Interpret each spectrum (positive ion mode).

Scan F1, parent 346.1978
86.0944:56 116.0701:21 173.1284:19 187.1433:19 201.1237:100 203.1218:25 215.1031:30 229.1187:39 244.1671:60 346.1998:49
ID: Ion C15H28N3O6+, likely [M+H]+ of C15H27N3O6; structure open. RT 2.4 min.
Annotated peaks: m/z 116.0701 C5H10NO2+; m/z 173.1284 C8H17N2O2+ (loss of C7H11NO4); m/z 187.1433 C9H19N2O2+ (loss of C6H9NO4); m/z 201.1237 C9H17N2O3+ (loss of C6H11NO3); m/z 229.1187 C10H17N2O4+ (loss of C5H11NO2); m/z 346.1998 C15H28N3O6+ (precursor)

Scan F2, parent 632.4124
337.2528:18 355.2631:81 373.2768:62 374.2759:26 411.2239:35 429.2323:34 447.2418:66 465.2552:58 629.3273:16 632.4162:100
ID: No confident match or formula. RT 5.2 min.

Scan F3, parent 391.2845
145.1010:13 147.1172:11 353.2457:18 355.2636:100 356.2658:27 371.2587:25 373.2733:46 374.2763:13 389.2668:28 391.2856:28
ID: Composition C24H39O4+; not identified further. Class: Steroids and steroid derivatives. RT 4.8 min.
Annotated peaks: m/z 145.1010 C11H13+; m/z 147.1172 C11H15+; m/z 355.2636 C24H35O2+ (loss of 2 H2O); m/z 373.2733 C24H37O3+ (loss of H2O); m/z 391.2856 C24H39O4+ (precursor)

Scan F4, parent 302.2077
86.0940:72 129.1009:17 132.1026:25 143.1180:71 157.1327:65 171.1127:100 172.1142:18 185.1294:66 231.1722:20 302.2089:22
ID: Ion C14H28N3O4+, likely [M+H]+ of C14H27N3O4; structure open. RT 2.3 min.
Candidates for C14H27N3O4 [M+H]+, with the chance of each: Ala-Leu-Val, CC(C)CC(NC(=O)C(C)N)C(=O)NC(C(=O)O)C(C)C: 17%; Ala-Ile-Val, CCC(C)C(NC(=O)C(C)N)C(=O)NC(C(=O)O)C(C)C: 9%; Ala-Val-Leu, CC(C)CC(NC(=O)C(NC(=O)C(C)N)C(C)C)C(=O)O: 3%; other: 71%
Annotated peaks: m/z 129.1009 C6H13N2O+ (loss of C8H15NO3); m/z 143.1180 C7H15N2O+ (loss of C7H13NO3); m/z 157.1327 C8H17N2O+ (loss of C6H11NO3); m/z 171.1127 C8H15N2O2+ (loss of C6H13NO2); m/z 231.1722 C14H21N3+•; m/z 302.2089 C14H28N3O4+ (precursor)

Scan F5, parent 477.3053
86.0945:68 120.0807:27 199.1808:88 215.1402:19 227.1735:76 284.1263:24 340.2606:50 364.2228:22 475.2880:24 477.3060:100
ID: Unknown. RT 3.4 min.

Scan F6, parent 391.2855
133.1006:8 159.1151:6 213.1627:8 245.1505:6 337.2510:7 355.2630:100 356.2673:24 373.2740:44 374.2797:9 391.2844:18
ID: Composition C24H39O4+; not identified further. RT 5.7 min.
Annotated peaks: m/z 133.1006 C10H13+; m/z 213.1627 C16H21+ (loss of C8H18O4); m/z 337.2510 C24H33O+ (loss of 3 H2O); m/z 355.2630 C24H35O2+ (loss of 2 H2O); m/z 373.2740 C24H37O3+ (loss of H2O); m/z 391.2844 C24H39O4+ (precursor)

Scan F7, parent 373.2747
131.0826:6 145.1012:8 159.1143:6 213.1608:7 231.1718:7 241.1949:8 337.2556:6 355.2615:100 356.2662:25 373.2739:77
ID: Composition C24H37O3+; not identified further. Class: Steroids and steroid derivatives. RT 4.5 min.
Annotated peaks: m/z 145.1012 C11H13+; m/z 241.1949 C18H25+ (loss of C6H12O3); m/z 355.2615 C24H35O2+ (loss of H2O)

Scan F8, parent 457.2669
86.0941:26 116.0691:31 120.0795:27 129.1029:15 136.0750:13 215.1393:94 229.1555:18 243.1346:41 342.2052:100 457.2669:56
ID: Ion C21H37N4O7+, likely [M+H]+ of C21H36N4O7; structure open. RT 2.8 min.
Candidates for C21H36N4O7 [M+H]+, with the chance of each: CC(C)CC(NC(=O)C(N)CCC(=O)O)C(=O)NC(C(=O)N1CCCC1C(=O)O)C(C)C (in silico): 7%; CCC(C)C(NC(=O)C(N)CCC(=O)O)C(=O)NC(C(=O)N1CCCC1C(=O)O)C(C)C (in silico): 6%; other: 87%
Annotated peaks: m/z 120.0795 C8H10N+; m/z 136.0750 C8H10NO+; m/z 215.1393 C10H19N2O3+; m/z 342.2052 C19H26N4O2+•; m/z 457.2669 C21H37N4O7+ (precursor)

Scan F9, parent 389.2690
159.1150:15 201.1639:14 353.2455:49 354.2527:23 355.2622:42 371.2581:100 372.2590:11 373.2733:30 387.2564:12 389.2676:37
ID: Composition C24H37O4+; not identified further. RT 5.5 min.
Annotated peaks: m/z 201.1639 C15H21+ (loss of C9H16O4); m/z 353.2455 C24H33O2+ (loss of 2 H2O); m/z 354.2527 C24H34O2+•; m/z 371.2581 C24H35O3+ (loss of H2O); m/z 389.2676 C24H37O4+ (precursor)

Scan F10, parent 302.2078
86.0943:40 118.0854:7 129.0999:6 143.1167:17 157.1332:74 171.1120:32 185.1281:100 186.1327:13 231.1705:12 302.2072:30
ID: Ion C14H28N3O4+, likely [M+H]+ of C14H27N3O4; structure open. RT 2.3 min.
Candidates for C14H27N3O4 [M+H]+, with the chance of each: Ala-Leu-Val, CC(C)CC(NC(=O)C(C)N)C(=O)NC(C(=O)O)C(C)C: 18%; Ala-Ile-Val, CCC(C)C(NC(=O)C(C)N)C(=O)NC(C(=O)O)C(C)C: 9%; Ala-Val-Leu, CC(C)CC(NC(=O)C(NC(=O)C(C)N)C(C)C)C(=O)O: 3%; other: 70%
Annotated peaks: m/z 118.0854 C5H12NO2+ (loss of C9H16N2O2); m/z 143.1167 C7H15N2O+ (loss of C7H13NO3); m/z 157.1332 C8H17N2O+ (loss of C6H11NO3); m/z 171.1120 C8H15N2O2+ (loss of C6H13NO2); m/z 185.1281 C9H17N2O2+ (loss of C5H11NO2); m/z 231.1705 C11H23N2O3+ (loss of C3H5NO); m/z 302.2072 C14H28N3O4+ (precursor)

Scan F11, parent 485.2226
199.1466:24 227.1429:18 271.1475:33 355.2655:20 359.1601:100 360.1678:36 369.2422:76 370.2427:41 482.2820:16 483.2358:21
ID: Unassigned. RT 4.6 min.

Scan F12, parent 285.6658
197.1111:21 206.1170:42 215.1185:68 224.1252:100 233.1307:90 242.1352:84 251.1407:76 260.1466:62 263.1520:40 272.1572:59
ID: Not annotated. RT 5.0 min.

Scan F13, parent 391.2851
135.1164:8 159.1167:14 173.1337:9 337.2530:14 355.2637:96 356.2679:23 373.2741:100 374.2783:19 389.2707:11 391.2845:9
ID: Composition C24H39O4+; not identified further. RT 5.0 min.
Annotated peaks: m/z 135.1164 C10H15+; m/z 159.1167 C12H15+; m/z 337.2530 C24H33O+ (loss of 3 H2O); m/z 355.2637 C24H35O2+ (loss of 2 H2O); m/z 373.2741 C24H37O3+ (loss of H2O); m/z 391.2845 C24H39O4+ (precursor)

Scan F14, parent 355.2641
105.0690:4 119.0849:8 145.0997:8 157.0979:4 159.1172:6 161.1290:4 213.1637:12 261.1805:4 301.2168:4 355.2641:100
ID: Composition C24H35O2+; not identified further. RT 4.8 min.
Annotated peaks: m/z 105.0690 C8H9+; m/z 119.0849 C9H11+; m/z 159.1172 C12H15+ (loss of C12H20O2); m/z 213.1637 C16H21+ (loss of C8H14O2); m/z 301.2168 C20H29O2+ (loss of C4H6); m/z 355.2641 C24H35O2+ (precursor)

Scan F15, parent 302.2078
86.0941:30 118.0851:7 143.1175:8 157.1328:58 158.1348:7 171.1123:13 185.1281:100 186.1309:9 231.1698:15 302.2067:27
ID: Ion C14H28N3O4+, likely [M+H]+ of C14H27N3O4; structure open. RT 2.4 min.
Candidates for C14H27N3O4 [M+H]+, with the chance of each: Ala-Leu-Val, CC(C)CC(NC(=O)C(C)N)C(=O)NC(C(=O)O)C(C)C: 18%; Ala-Ile-Val, CCC(C)C(NC(=O)C(C)N)C(=O)NC(C(=O)O)C(C)C: 9%; Ala-Val-Leu, CC(C)CC(NC(=O)C(NC(=O)C(C)N)C(C)C)C(=O)O: 3%; other: 70%
Annotated peaks: m/z 118.0851 C5H12NO2+ (loss of C9H16N2O2); m/z 143.1175 C7H15N2O+ (loss of C7H13NO3); m/z 157.1328 C8H17N2O+ (loss of C6H11NO3); m/z 171.1123 C8H15N2O2+ (loss of C6H13NO2); m/z 185.1281 C9H17N2O2+ (loss of C5H11NO2); m/z 231.1698 C11H23N2O3+ (loss of C3H5NO); m/z 302.2067 C14H28N3O4+ (precursor)

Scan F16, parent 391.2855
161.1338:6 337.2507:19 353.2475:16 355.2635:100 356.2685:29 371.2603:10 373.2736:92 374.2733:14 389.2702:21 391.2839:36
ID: Composition C24H39O4+; not identified further. Class: Steroids and steroid derivatives. RT 4.9 min.
Annotated peaks: m/z 337.2507 C24H33O+ (loss of 3 H2O); m/z 355.2635 C24H35O2+ (loss of 2 H2O); m/z 373.2736 C24H37O3+ (loss of H2O); m/z 391.2839 C24H39O4+ (precursor)

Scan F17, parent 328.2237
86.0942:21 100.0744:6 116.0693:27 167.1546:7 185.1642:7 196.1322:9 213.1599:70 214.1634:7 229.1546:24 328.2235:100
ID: Ion C16H30N3O4+, likely [M+H]+ of C16H29N3O4; structure open. RT 2.5 min.
Candidates for C16H29N3O4 [M+H]+, with the chance of each: Val-Leu-Pro, CC(C)CC(NC(=O)C(N)C(C)C)C(=O)N1CCCC1C(=O)O: 15%; Val-Ile-Pro, CCC(C)C(NC(=O)C(N)C(C)C)C(=O)N1CCCC1C(=O)O: 10%; Ile-Val-Pro, CCC(C)C(N)C(=O)NC(C(=O)N1CCCC1C(=O)O)C(C)C: 5%; Leu-Val-Pro, CC(C)CC(N)C(=O)NC(C(=O)N1CCCC1C(=O)O)C(C)C: 5%; other: 65%
Annotated peaks: m/z 100.0744 C5H10NO+; m/z 116.0693 C5H10NO2+; m/z 167.1546 C10H19N2+ (loss of C6H11NO4); m/z 185.1642 C10H21N2O+ (loss of C6H9NO3); m/z 196.1322 C11H18NO2+ (loss of C5H12N2O2); m/z 213.1599 C11H21N2O2+ (loss of C5H9NO2); m/z 229.1546 C11H21N2O3+ (loss of C5H9NO); m/z 328.2235 C16H30N3O4+ (precursor)

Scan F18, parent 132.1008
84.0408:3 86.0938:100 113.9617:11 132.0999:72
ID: No confident match or formula. RT 3.3 min.

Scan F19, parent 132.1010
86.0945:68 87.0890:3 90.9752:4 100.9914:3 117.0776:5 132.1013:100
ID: Unknown. RT 3.5 min.

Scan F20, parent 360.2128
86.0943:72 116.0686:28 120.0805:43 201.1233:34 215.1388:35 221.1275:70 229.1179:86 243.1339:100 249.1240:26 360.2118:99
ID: Ion C16H30N3O6+, likely [M+H]+ of C16H29N3O6; structure open. RT 2.4 min.
Annotated peaks: m/z 120.0805 C8H10N+; m/z 201.1233 C9H17N2O3+ (loss of C7H13NO3); m/z 215.1388 C10H19N2O3+ (loss of C6H11NO3); m/z 229.1179 C10H17N2O4+ (loss of C6H13NO2); m/z 243.1339 C11H19N2O4+ (loss of C5H11NO2); m/z 360.2118 C16H30N3O6+ (precursor)

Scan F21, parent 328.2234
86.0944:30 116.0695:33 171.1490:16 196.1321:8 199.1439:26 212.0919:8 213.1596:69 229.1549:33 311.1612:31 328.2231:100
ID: Ion C16H30N3O4+, likely [M+H]+ of C16H29N3O4; structure open. RT 2.5 min.
Annotated peaks: m/z 116.0695 C5H10NO2+; m/z 171.1490 C9H19N2O+ (loss of C7H11NO3); m/z 196.1321 C11H18NO2+ (loss of C5H12N2O2); m/z 199.1439 C10H19N2O2+ (loss of C6H11NO2); m/z 212.0919 C10H14NO4+ (loss of C6H16N2); m/z 213.1596 C11H21N2O2+ (loss of C5H9NO2); m/z 229.1549 C11H21N2O3+ (loss of C5H9NO); m/z 328.2231 C16H30N3O4+ (precursor)

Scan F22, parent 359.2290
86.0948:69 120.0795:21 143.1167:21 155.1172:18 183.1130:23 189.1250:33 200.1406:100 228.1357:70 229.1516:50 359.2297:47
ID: Ion C16H31N4O5+, likely [M+H]+ of C16H30N4O5; structure open. RT 2.6 min.
Annotated peaks: m/z 120.0795 C8H10N+; m/z 143.1167 C7H15N2O+; m/z 155.1172 C8H15N2O+; m/z 183.1130 C9H15N2O2+ (loss of C7H16N2O3); m/z 189.1250 C11H15N3+•; m/z 359.2297 C16H31N4O5+ (precursor)

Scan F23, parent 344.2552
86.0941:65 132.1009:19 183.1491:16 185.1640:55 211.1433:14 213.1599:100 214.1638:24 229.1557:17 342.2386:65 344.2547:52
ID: Ion C17H34N3O4+, likely [M+H]+ of C17H33N3O4; structure open. Class: Polypeptides. RT 2.9 min.
Annotated peaks: m/z 132.1009 C6H14NO2+; m/z 183.1491 C10H19N2O+ (loss of C7H15NO3); m/z 185.1640 C10H21N2O+ (loss of C7H13NO3); m/z 211.1433 C11H19N2O2+ (loss of C6H15NO2); m/z 213.1599 C11H21N2O2+ (loss of C6H13NO2); m/z 229.1557 C14H19N3+•; m/z 344.2547 C17H34N3O4+ (precursor)

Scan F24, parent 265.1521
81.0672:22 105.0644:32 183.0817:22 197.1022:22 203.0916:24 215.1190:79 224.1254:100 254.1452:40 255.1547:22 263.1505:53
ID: Not annotated. RT 5.0 min.

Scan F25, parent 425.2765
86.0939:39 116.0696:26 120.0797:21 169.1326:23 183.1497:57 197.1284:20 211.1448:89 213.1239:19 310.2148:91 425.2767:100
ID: Ion C21H37N4O5+, likely [M+H]+ of C21H36N4O5; structure open. RT 3.0 min.
Candidates for C21H36N4O5 [M+H]+, with the chance of each: CC(C)CC(N)C(=O)N1CCCC1C(=O)NC(C(=O)N1CCCC1C(=O)O)C(C)C (in silico): 7%; CCC(C)C(N)C(=O)N1CCCC1C(=O)NC(C(=O)N1CCCC1C(=O)O)C(C)C (in silico): 5%; other: 88%
Annotated peaks: m/z 116.0696 C5H10NO2+; m/z 120.0797 C8H10N+; m/z 169.1326 C9H17N2O+; m/z 197.1284 C10H17N2O2+; m/z 310.2148 C19H26N4+•; m/z 425.2767 C21H37N4O5+ (precursor)

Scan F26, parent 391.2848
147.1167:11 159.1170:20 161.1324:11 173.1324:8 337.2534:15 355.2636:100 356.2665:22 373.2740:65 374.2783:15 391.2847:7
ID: Composition C24H39O4+; not identified further. RT 5.1 min.
Annotated peaks: m/z 147.1167 C11H15+; m/z 159.1170 C12H15+; m/z 161.1324 C12H17+; m/z 173.1324 C13H17+; m/z 355.2636 C24H35O2+ (loss of 2 H2O); m/z 373.2740 C24H37O3+ (loss of H2O); m/z 391.2847 C24H39O4+ (precursor)

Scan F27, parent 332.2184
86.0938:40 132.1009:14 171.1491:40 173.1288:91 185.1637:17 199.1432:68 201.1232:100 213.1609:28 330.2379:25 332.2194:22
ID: Ion C15H30N3O5+, likely [M+H]+ of C15H29N3O5; structure open. RT 2.6 min.
Annotated peaks: m/z 132.1009 C6H14NO2+; m/z 171.1491 C9H19N2O+ (loss of C6H11NO4); m/z 173.1288 C8H17N2O2+ (loss of C7H13NO3); m/z 185.1637 C10H21N2O+ (loss of C5H9NO4); m/z 199.1432 C10H19N2O2+ (loss of C5H11NO3); m/z 201.1232 C9H17N2O3+ (loss of C6H13NO2); m/z 332.2194 C15H30N3O5+ (precursor)

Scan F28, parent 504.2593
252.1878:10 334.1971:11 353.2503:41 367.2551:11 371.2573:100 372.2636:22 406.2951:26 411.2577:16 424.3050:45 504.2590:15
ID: No confident match or formula. RT 4.6 min.

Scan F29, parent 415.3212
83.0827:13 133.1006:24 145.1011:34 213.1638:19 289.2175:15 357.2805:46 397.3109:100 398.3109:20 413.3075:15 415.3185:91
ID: Composition C27H43O3+; not identified further. RT 5.8 min.
Annotated peaks: m/z 133.1006 C10H13+; m/z 145.1011 C11H13+; m/z 213.1638 C16H21+; m/z 397.3109 C27H41O2+ (loss of H2O); m/z 415.3185 C27H43O3+ (precursor)

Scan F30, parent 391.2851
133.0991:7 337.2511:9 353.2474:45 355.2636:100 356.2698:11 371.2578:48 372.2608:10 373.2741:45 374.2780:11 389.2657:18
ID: Composition C24H39O4+; not identified further. RT 4.7 min.
Annotated peaks: m/z 337.2511 C24H33O+ (loss of 3 H2O); m/z 355.2636 C24H35O2+ (loss of 2 H2O); m/z 373.2741 C24H37O3+ (loss of H2O)

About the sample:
Species: Mus musculus
Instrument: maXis
This injection: genotype: Iga knockout; strain: C57Bl/6; time: 11 months; material: feces; health: NASH, HCC, no IgA; treatment: high-fat diet; extract: ethanol-water (9:1); method: reverse phase C18, ESI positive, maXis Impact HD; antibiotics: none
Study: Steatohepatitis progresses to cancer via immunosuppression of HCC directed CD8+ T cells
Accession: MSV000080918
